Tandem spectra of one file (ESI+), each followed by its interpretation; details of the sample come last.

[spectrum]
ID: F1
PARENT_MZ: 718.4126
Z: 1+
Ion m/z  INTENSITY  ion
167.0768  36
185.0880  59
219.1463  23
247.1416  27
270.1795  19  C11H22N6O2+•
280.1640  75
298.1752  85  C14H24N3O4+
369.2487  21
397.2448  49
472.2769  100  C21H38N5O7+
473.2794  26
526.3010  21
544.3127  17  C28H42N5O6+
643.3809  17  C33H51N6O7+
Annotation: Ion C35H56N7O9+, likely [M+H]+ of C35H55N7O9; structure open. Class: Polypeptides. (p = 0.95). Retention time: 4.2 min.
Structure candidates for C35H55N7O9 [M+H]+, most likely first: CC(C)CC(NC(=O)C(CO)NC(=O)C1CCCN1C(=O)C(Cc1ccccc1)NC(=O)C(N)C(C)C)C(=O)NC(C(=O)NCC(=O)O)C(C)C (in silico): 14%; something else: 86%

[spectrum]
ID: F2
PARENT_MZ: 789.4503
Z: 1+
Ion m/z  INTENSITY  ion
120.0731  43
167.0764  24
171.1076  32
185.0882  32
270.1792  25  C11H22N6O2+•
280.1642  54
298.1747  78
397.2443  40
472.2776  100  C21H38N5O7+
473.2794  27
597.3405  28
615.3511  33
619.3452  41
789.4516  28  C38H61N8O10+ (precursor)
Annotation: Ion C38H61N8O10+, likely [M+H]+ of C38H60N8O10; structure open. Class: Polypeptides. (p = 0.94). Retention time: 4.3 min.

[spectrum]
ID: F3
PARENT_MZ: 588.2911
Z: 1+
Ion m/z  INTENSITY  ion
86.0882  4
104.0988  20
184.0690  5
349.1977  5  C18H30NaO5+
405.2245  47
406.2276  12
529.2171  100  C23H39NaO10P+
530.2217  27
531.2256  6
588.2913  7  C26H48NNaO10P+ (precursor)
Annotation: Ion C26H48NNaO10P+, likely [M+Na]+ of C26H48NO10P; structure open. (p = 0.91). Retention time: 5.1 min.
Structure candidates for C26H48NO10P [M+Na]+, most likely first: CCCCCC(O)C=CC1C(O)CC(O)C1CC=CCC(=O)OC(CO)COP(=O)([O-])OCC[N+](C)(C)C (in silico): 19%; something else: 81%

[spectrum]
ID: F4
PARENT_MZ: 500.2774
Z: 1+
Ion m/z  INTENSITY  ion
95.0773  10
119.0775  10
135.1115  11
145.0963  11
147.1112  12
161.1275  15
175.1418  14
201.1593  19
215.1758  14
328.2624  11  C22H34NO+
359.2584  44  C23H35O3+
360.2632  12
401.3409  100
402.3433  32
Annotation: LPE 20:5, C25H42NO7P, [M+H]+; lysophosphatidylethanolamine by its class-specific fragments. Double-bond position and branching are not determined. Retention time: 6.1 min.

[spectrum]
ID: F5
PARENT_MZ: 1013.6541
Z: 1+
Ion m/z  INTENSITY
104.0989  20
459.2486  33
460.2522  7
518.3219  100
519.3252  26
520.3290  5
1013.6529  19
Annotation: Ion formula C48H100N2NaO14P2+; adduct and structure open. Class: Glycerophospholipids. (p = 0.99). Retention time: 6.5 min.

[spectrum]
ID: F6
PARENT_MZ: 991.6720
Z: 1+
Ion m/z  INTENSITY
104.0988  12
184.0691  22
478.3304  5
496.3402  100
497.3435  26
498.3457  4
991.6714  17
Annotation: Ion formula C48H101N2O14P2+; adduct and structure open. (p = 0.98). Retention time: 6.6 min.

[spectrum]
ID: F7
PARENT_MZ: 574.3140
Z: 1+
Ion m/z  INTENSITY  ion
88.0296  17
98.9761  13
121.0944  8
131.0798  7
133.0951  8
155.0035  7
173.0165  24
184.0699  21
203.1764  8
313.2733  12  C19H37O3+
315.2678  17  C22H35O+
389.3041  100  C25H41O3+
390.3074  26
402.3012  7  C25H40NO3+
Annotation: Ion formula C28H49NO9P+; adduct and structure open. (p = 0.98). Retention time: 7.0 min.

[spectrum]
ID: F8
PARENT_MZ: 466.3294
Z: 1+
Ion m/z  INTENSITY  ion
155.0052  6
294.3141  100  C20H40N+
295.3175  24
312.3250  23  C20H42NO+
313.3279  6
392.2907  5  C20H43NO4P+
448.3176  5  C23H47NO5P+
466.3291  8  C23H49NO6P+ (precursor)
Annotation: Ion C23H49NO6P+, likely [M+H]+ of C23H48NO6P; structure open. (p = 0.98). Retention time: 7.3 min.
Structure candidates for C23H48NO6P [M+H]+, most likely first: CCCCCCCCC=CCCCCCCCCNCCOP(=O)(O)OCC(O)CO (in silico): 9%; something else: 91%

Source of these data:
Source: Kyphosus hawaiiensis
Mass spectrometer: maXis
Study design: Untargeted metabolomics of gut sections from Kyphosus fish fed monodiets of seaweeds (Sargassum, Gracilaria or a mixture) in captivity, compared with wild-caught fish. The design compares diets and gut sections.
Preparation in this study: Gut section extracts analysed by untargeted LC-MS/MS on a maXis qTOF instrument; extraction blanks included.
Run details: material: gut (foregut or midgut); setting: wild-caught; treatment: wild diet
Project: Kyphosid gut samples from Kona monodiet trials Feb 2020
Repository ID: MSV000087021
